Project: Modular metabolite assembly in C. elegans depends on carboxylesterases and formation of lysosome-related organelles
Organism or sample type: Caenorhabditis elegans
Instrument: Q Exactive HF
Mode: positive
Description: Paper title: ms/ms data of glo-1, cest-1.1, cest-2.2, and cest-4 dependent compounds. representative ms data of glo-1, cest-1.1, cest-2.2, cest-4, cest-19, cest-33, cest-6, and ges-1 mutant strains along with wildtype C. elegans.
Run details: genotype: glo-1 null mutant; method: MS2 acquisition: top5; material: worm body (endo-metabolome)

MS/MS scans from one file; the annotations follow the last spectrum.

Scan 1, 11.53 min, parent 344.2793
{"peakList": {"53.9556": 20,"62.0608": [999, "C2H8NO+"],"67.0550": 27,"69.0705": [42, "C5H9+"],"81.0705": [101, "C6H9+"],"86.0296": 28,"86.0604": 30,"88.0400": [122, "C3H6NO2+"],"93.0705": [47, "C7H9+"],"95.0858": [130, "C7H11+"],"109.1018": [62, "C8H13+"],"110.8403": 24,"121.1020": 36,"123.1170": 37,"149.1318": 44,"173.1320": 33,"205.1954": 37,"229.1949": 34,"247.2058": [42, "C17H27O+ (loss of C2H11NO3)"],"290.2497": [55, "C19H32NO+ (loss of 3 H2O)"],"308.2591": [140, "C19H34NO2+ (loss of 2 H2O)"],"326.2683": 81}}
Scan 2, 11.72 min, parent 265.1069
{"peakList": {"55.0550": 35,"61.0291": [43, "C2H5O2+"],"69.0342": [508, "C4H5O+"],"71.0496": 38,"81.0341": [311, "C5H5O+"],"83.0497": [200, "C5H7O+"],"85.0290": [129, "C4H5O2+"],"99.0445": [48, "C5H7O2+"],"111.0444": [136, "C6H7O2+"],"119.0494": [999, "C8H7O+"],"129.0546": [249, "C6H9O3+"],"137.0596": [44, "C8H9O2+"],"242.2105": 39,"265.1071": [104, "C14H17O5+ (precursor)"]}}
Scan 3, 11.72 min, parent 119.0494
{"peakList": {"55.0186": 34,"59.9309": 31,"60.0771": 30,"65.0393": [112, "C5H5+ (loss of C3H2O)"],"67.0550": 60,"91.0547": [997, "C7H7+ (loss of CO)"],"95.0496": 47,"109.0652": 182,"119.0495": [999, "C8H7O+ (precursor)"]}}
Scan 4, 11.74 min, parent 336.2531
{"peakList": {"69.0706": [80, "C5H9+"],"92.0385": 55,"96.9604": 59,"128.0708": [305, "C6H10NO2+"],"135.1421": 54,"140.0707": [92, "C7H10NO2+"],"318.2434": [216, "C20H32NO2+ (loss of H2O)"],"336.2532": [999, "C20H34NO3+ (precursor)"]}}
Scan 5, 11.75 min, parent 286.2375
{"peakList": {"57.0342": [50, "C3H5O+"],"62.0608": [999, "C2H8NO+"],"69.0706": 20,"81.0705": 28,"83.0861": 24,"85.0654": 10,"95.0860": [49, "C7H11+"],"97.1017": [45, "C7H13+"],"107.0859": 11,"109.1016": [50, "C8H13+"],"123.1172": 37,"133.1017": 13,"135.1173": 21,"179.1796": 28,"189.1638": 31,"197.1907": 15,"243.1960": [46, "C14H27O3+ (loss of C2H5N)"],"268.2272": 508,"269.2111": 132,"286.2383": [32, "C16H32NO3+ (precursor)"]}}
Scan 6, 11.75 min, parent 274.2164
{"peakList": {"55.0550": [26, "C4H7+"],"67.0549": [107, "C5H7+"],"69.0707": [26, "C5H9+"],"72.0450": [26, "C3H6NO+"],"79.0548": [98, "C6H7+"],"81.0704": [90, "C6H9+"],"85.0526": 27,"86.0606": [40, "C4H8NO+"],"91.0548": [89, "C7H7+"],"93.0705": [101, "C7H9+"],"95.0860": [77, "C7H11+"],"98.0605": [229, "C5H8NO+"],"105.0703": [71, "C8H9+"],"107.0860": [73, "C8H11+"],"109.1015": [36, "C8H13+"],"112.0759": [40, "C6H10NO+"],"119.0858": [95, "C9H11+"],"121.1014": [35, "C9H13+"],"124.0754": [26, "C7H10NO+"],"125.0839": 23,"131.0853": [29, "C10H11+"],"133.1012": [86, "C10H13+"],"138.0916": [45, "C8H12NO+"],"147.1169": [61, "C11H15+"],"152.1071": [66, "C9H14NO+"],"166.1219": 26,"189.1637": [45, "C14H21+ (loss of C4H7NO)"],"274.2165": [999, "C18H28NO+ (precursor)"]}}
Scan 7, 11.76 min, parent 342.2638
{"peakList": {"62.0608": [999, "C2H8NO+"],"67.0550": 38,"81.0704": [140, "C6H9+"],"86.0605": [62, "C4H8NO+"],"88.0400": [69, "C3H6NO2+"],"93.0704": [45, "C7H9+"],"95.0860": [141, "C7H11+"],"98.0606": [40, "C5H8NO+"],"105.0703": 33,"107.0858": [69, "C8H11+"],"109.1016": [83, "C8H13+"],"119.0859": 33,"121.1016": [85, "C9H13+"],"123.1174": 35,"131.0858": [40, "C10H11+"],"133.1014": [57, "C10H13+"],"135.1166": [78, "C10H15+"],"145.1015": [48, "C11H13+"],"147.1168": [59, "C11H15+"],"159.1174": 34,"161.1326": [55, "C12H17+"],"171.1165": 40,"187.1479": [69, "C14H19+"],"203.1800": 52,"227.1804": 38,"306.2429": 520,"307.2265": 29,"324.2535": 140}}
Scan 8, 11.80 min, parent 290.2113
{"peakList": {"62.0608": [999, "C2H8NO+"],"95.0866": [61, "C7H11+"],"117.1016": 53,"131.0857": [117, "C10H11+"],"133.1012": [59, "C10H13+"],"145.1016": [148, "C11H13+"],"169.1019": 110,"187.1129": [62, "C13H15O+"],"187.1484": [732, "C14H19+"],"201.1645": [102, "C15H21+ (loss of C3H7NO2)"],"211.1493": [188, "C16H19+ (loss of C2H9NO2)"],"213.0696": 51,"229.1590": [571, "C16H21O+ (loss of C2H7NO)"],"290.2114": [365, "C18H28NO2+ (precursor)"]}}
Scan 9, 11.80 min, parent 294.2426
{"peakList": {"62.0608": [999, "C2H8NO+"],"66.0864": 19,"67.0550": [60, "C5H7+"],"69.0705": 20,"79.0549": [45, "C6H7+"],"81.0706": [111, "C6H9+"],"92.0315": 30,"93.0705": [61, "C7H9+"],"95.0860": [83, "C7H11+"],"107.0862": [47, "C8H11+"],"109.1016": [67, "C8H13+"],"121.1013": [61, "C9H13+"],"123.1169": [53, "C9H15+"],"130.0860": 21,"131.0857": 23,"133.1018": 25,"135.1172": [83, "C10H15+"],"137.1326": 23,"149.0962": 26,"149.1328": [115, "C11H17+"],"159.1175": [49, "C12H15+"],"169.8658": 19,"191.1796": [47, "C14H23+"],"205.1960": 27,"215.1801": [132, "C16H23+ (loss of C2H9NO2)"],"233.1903": [95, "C16H25O+ (loss of C2H7NO)"],"276.2328": 38,"294.2433": [90, "C18H32NO2+ (precursor)"]}}
Scan 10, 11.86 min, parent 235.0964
{"peakList": {"145.0653": [17, "C10H9O+ (loss of C3H6O3)"],"174.0678": [114, "C11H10O2+•"],"177.0522": 7,"202.0627": [140, "C12H10O3+•"],"205.0497": [8, "C11H9O4+ (loss of C2H6)"],"219.0658": [14, "C12H11O4+ (loss of CH4)"],"220.0732": [127, "C12H12O4+•"],"235.0967": [999, "C13H15O4+ (precursor)"]}}
Scan 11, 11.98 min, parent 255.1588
{"peakList": {"57.0706": [83, "C4H9+"],"59.0499": 12,"83.0861": 20,"95.0860": 29,"107.0856": 12,"109.1017": [121, "C8H13+"],"111.0808": 13,"119.0858": 12,"123.0807": 19,"123.1174": 16,"125.0963": 30,"135.0803": 32,"135.1168": 18,"137.0962": [83, "C9H13O+"],"139.0755": [117, "C8H11O2+"],"149.1326": [103, "C11H17+"],"151.1119": 30,"151.1483": [123, "C11H19+"],"153.0912": 20,"167.1430": [70, "C11H19O+ (loss of C3H4O3)"],"175.1482": 25,"191.1435": [73, "C13H19O+ (loss of CH2O2 + H2O)"],"193.1586": [60, "C13H21O+ (loss of CH2O3)"],"195.1382": [999, "C12H19O2+ (loss of C2H4O2)"],"199.0972": 21,"209.1534": 11,"255.1588": [19, "C14H23O4+ (precursor)"]}}
Scan 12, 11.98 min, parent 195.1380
{"peakList": {"55.0553": 28,"57.0707": [815, "C4H9+"],"59.0501": [82, "C3H7O+"],"67.0552": [79, "C5H7+"],"69.0708": 33,"81.0708": 33,"83.0864": [84, "C6H11+"],"84.9607": 62,"93.0704": [123, "C7H9+"],"95.0860": [402, "C7H11+"],"107.0861": [130, "C8H11+ (loss of C4H8O2)"],"109.1016": [999, "C8H13+ (loss of C4H6O2)"],"111.0809": [515, "C7H11O+ (loss of C5H8O)"],"119.0858": 28,"121.1020": [74, "C9H13+ (loss of C3H6O2)"],"123.1171": [147, "C9H15+ (loss of C3H4O2)"],"125.0963": [344, "C8H13O+ (loss of C4H6O)"],"130.9668": 32,"133.1020": 36,"135.1177": [66, "C10H15+ (loss of C2H4O2)"],"137.0965": 31,"139.0755": [304, "C8H11O2+ (loss of C4H8)"],"149.1326": [621, "C11H17+ (loss of CH2O2)"],"151.1484": [201, "C11H19+ (loss of CO2)"],"153.0918": [71, "C9H13O2+ (loss of C3H6)"],"167.1432": [474, "C11H19O+ (loss of CO)"],"177.1277": [44, "C12H17O+ (loss of H2O)"],"195.1375": [205, "C12H19O2+ (precursor)"]}}
Scan 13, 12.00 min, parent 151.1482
{"peakList": {"57.0707": [244, "C4H9+ (loss of C7H10)"],"59.0739": 40,"67.0550": [52, "C5H7+ (loss of C6H12)"],"79.0553": [44, "C6H7+ (loss of C5H12)"],"79.9903": 38,"81.0343": 72,"81.0707": [167, "C6H9+ (loss of C5H10)"],"83.0865": [37, "C6H11+ (loss of C5H8)"],"91.0550": 87,"93.0702": [40, "C7H9+ (loss of C4H10)"],"95.0499": 75,"95.0860": [416, "C7H11+ (loss of C4H8)"],"105.0708": 150,"107.0865": [69, "C8H11+ (loss of C3H8)"],"109.0658": 130,"109.1017": [548, "C8H13+ (loss of C3H6)"],"123.0812": 61,"123.1171": [223, "C9H15+ (loss of C2H4)"],"151.1483": [999, "C11H19+ (precursor)"]}}
Scan 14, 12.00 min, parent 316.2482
{"peakList": {"60.0816": [121, "C3H10N+"],"62.0609": 11,"81.0706": [19, "C6H9+"],"85.0291": [999, "C4H5O2+"],"95.0859": [17, "C7H11+"],"144.1021": [23, "C7H14NO2+"],"155.1435": [44, "C10H19O+"],"257.1746": 69,"262.0890": 11,"282.0980": 11,"298.2383": 13,"316.2487": [175, "C17H34NO4+ (precursor)"]}}
Scan 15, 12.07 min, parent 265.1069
{"peakList": {"55.0552": [91, "C4H7+"],"57.0342": [144, "C3H5O+"],"65.0396": 29,"69.0343": [371, "C4H5O+"],"71.0499": [62, "C4H7O+"],"73.0292": [60, "C3H5O2+"],"81.0342": [440, "C5H5O+"],"83.0498": [353, "C5H7O+"],"85.0292": [91, "C4H5O2+"],"99.0446": [59, "C5H7O2+"],"111.0444": [227, "C6H7O2+"],"119.0495": [999, "C8H7O+"],"129.0548": [615, "C6H9O3+"],"137.0600": [51, "C8H9O2+"],"147.0708": 26,"265.1085": [113, "C14H17O5+ (precursor)"]}}
Scan 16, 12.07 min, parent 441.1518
{"peakList": {"65.9550": 18,"69.0343": 37,"73.9018": 19,"85.0289": 25,"111.0448": 26,"119.0494": [999, "C8H7O+"],"129.0553": [43, "C6H9O3+"],"219.7856": 22,"265.1077": 22,"305.0989": 271,"428.7916": 26,"441.1505": [158, "C22H26NaO8+ (precursor)"]}}
Scan 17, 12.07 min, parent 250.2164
{"peakList": {"69.0706": [35, "C5H9+"],"81.0704": [56, "C6H9+"],"83.0859": [24, "C6H11+"],"95.0861": [56, "C7H11+"],"98.0606": [124, "C5H8NO+"],"98.9846": 107,"128.0344": 35,"140.1069": [27, "C8H14NO+"],"150.0065": 24,"250.2165": [999, "C16H28NO+ (precursor)"]}}
Scan 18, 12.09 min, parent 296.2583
{"peakList": {"55.0550": 16,"62.0608": [999, "C2H8NO+"],"67.0551": 24,"69.0705": [80, "C5H9+"],"81.0704": [73, "C6H9+"],"83.0861": 35,"95.0860": [104, "C7H11+"],"109.1018": 39,"121.1010": 23,"123.1169": 22,"133.1015": 15,"135.1171": 23,"161.1330": 29,"176.9596": 11,"209.8643": 13,"278.2490": 40,"279.2330": 21,"281.0531": 15,"296.2594": [122, "C18H34NO2+ (precursor)"]}}
Scan 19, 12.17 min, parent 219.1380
{"peakList": {"64.9872": 22,"144.9039": 24,"163.0755": [148, "C10H11O2+ (loss of C4H8)"],"164.0838": [204, "C10H12O2+•"],"177.0911": [999, "C11H13O2+ (loss of C3H6)"],"178.0616": 24,"191.1071": [79, "C12H15O2+ (loss of C2H4)"],"219.1381": [393, "C14H19O2+ (precursor)"]}}
Scan 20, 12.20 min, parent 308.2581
{"peakList": {"52.9596": 34,"62.0608": [999, "C2H8NO+"],"95.0861": [181, "C7H11+"],"109.1017": [61, "C8H13+"],"123.1170": [61, "C9H15+"],"147.1171": [43, "C11H15+"],"163.1484": [61, "C12H19+"],"198.1493": [48, "C11H20NO2+"],"308.2590": [190, "C19H34NO2+ (precursor)"]}}
Scan 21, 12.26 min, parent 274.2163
{"peakList": {"55.0550": [33, "C4H7+"],"67.0549": [145, "C5H7+"],"69.0706": [47, "C5H9+"],"79.0549": [117, "C6H7+"],"81.0703": [111, "C6H9+"],"85.0526": 41,"86.0605": [55, "C4H8NO+"],"91.0546": [98, "C7H7+"],"93.0703": [116, "C7H9+"],"95.0860": [87, "C7H11+"],"98.0605": [204, "C5H8NO+"],"102.0917": [56, "C5H12NO+"],"105.0703": [90, "C8H9+"],"107.0858": [113, "C8H11+"],"110.0969": [30, "C7H12N+"],"112.0756": [34, "C6H10NO+"],"119.0858": [89, "C9H11+"],"121.1013": [38, "C9H13+"],"124.0758": [33, "C7H10NO+"],"125.0836": 31,"133.1012": [57, "C10H13+"],"138.0912": [59, "C8H12NO+"],"147.1170": [43, "C11H15+"],"152.1071": [59, "C9H14NO+"],"166.1229": [29, "C10H16NO+"],"184.1336": 42,"189.1647": [32, "C14H21+ (loss of C4H7NO)"],"274.2165": [999, "C18H28NO+ (precursor)"]}}
Scan 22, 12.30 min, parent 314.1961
{"peakList": {"55.0552": 29,"57.0708": 21,"62.0608": [259, "C2H8NO+"],"67.0552": 40,"69.0706": [77, "C5H9+"],"71.0501": 15,"79.0549": 20,"81.0704": [53, "C6H9+"],"83.0861": [161, "C6H11+"],"84.0450": [201, "C4H6NO+"],"93.0705": [72, "C7H9+"],"95.0863": 29,"97.0656": [44, "C6H9O+"],"97.1019": [40, "C7H13+"],"102.0554": [209, "C4H8NO2+"],"107.0860": [57, "C8H11+"],"109.1020": 32,"111.0812": [50, "C7H11O+"],"121.1020": 36,"130.0500": [584, "C5H8NO3+"],"148.0606": [999, "C5H10NO4+"],"149.1326": [242, "C11H17+"],"167.1430": [71, "C11H19O+"],"268.1923": 14,"296.2590": 36,"314.1970": [48, "C16H28NO5+ (precursor)"]}}

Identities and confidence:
1 (344.2793): Composition C19H38NO4+; not identified further.
2 (265.1069): Composition C14H17O5+; not identified further. Likely class: Benzene and substituted derivatives.
3 (119.0494): Composition C8H7O+; not identified further.
4 (336.2531): C20H34NO3+; most likely C20H33NO3 as [M+H]+. No structure assigned.
Chance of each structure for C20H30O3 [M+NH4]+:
- Steviol, C=C1CC23CCC4C(C)(C(=O)O)CCCC4(C)C2CCC1(O)C3 0.18
- not listed 0.82
5 (286.2375): C16H32NO3+; most likely C16H31NO3 as [M+H]+. No structure assigned. Likely class: Organonitrogen compounds.
6 (274.2164): Composition C18H28NO+; not identified further.
7 (342.2638): Composition C19H36NO4+; not identified further.
8 (290.2113): Composition C18H28NO2+; not identified further.
9 (294.2426): NAE 16:3, C18H31NO2, [M+H]+; N-acylethanolamine by its class-specific fragments.
10 (235.0964): Composition C13H15O4+; not identified further.
11 (255.1588): Composition C14H23O4+; not identified further.
12 (195.1380): Composition C12H19O2+; not identified further.
13 (151.1482): Composition C11H19+; not identified further.
14 (316.2482): Lipid CAR 10:0 (C17H33NO4, [M+H]+), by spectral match. Compound class: acylcarnitine.
15 (265.1069): Composition C14H17O5+; not identified further. Likely class: Benzene and substituted derivatives.
16 (441.1518): C22H26NaO8+; most likely C22H26O8 as [M+Na]+. No structure assigned. Likely class: Benzene and substituted derivatives.
17 (250.2164): Composition C16H28NO+; not identified further.
18 (296.2583): Fragments are those of a N-acylethanolamine. Mass fits NAE 16:2, C18H33NO2, as [M+H]+. Double-bond position and branching are not determined.
19 (219.1380): Composition C14H19O2+; not identified further.
Chance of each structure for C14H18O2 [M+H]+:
- 2,2,7,7-tetramethyl-3,6-dihydrofuro[3,2-g][1]benzofuran, CC1(C)Cc2ccc3c(c2O1)OC(C)(C)C3 0.24
- 2,2-dimethyl-7-(2-methylprop-2-enoxy)-3H-1-benzofuran, C=C(C)COc1cccc2c1OC(C)(C)C2 0.17
- not listed 0.59
20 (308.2581): Level 3: NAE 17:3 | C19H33NO2 | [M+H]+.
21 (274.2163): Composition C18H28NO+; not identified further.
22 (314.1961): Composition C16H28NO5+; not identified further. Likely class: Carboxylic acids and derivatives.
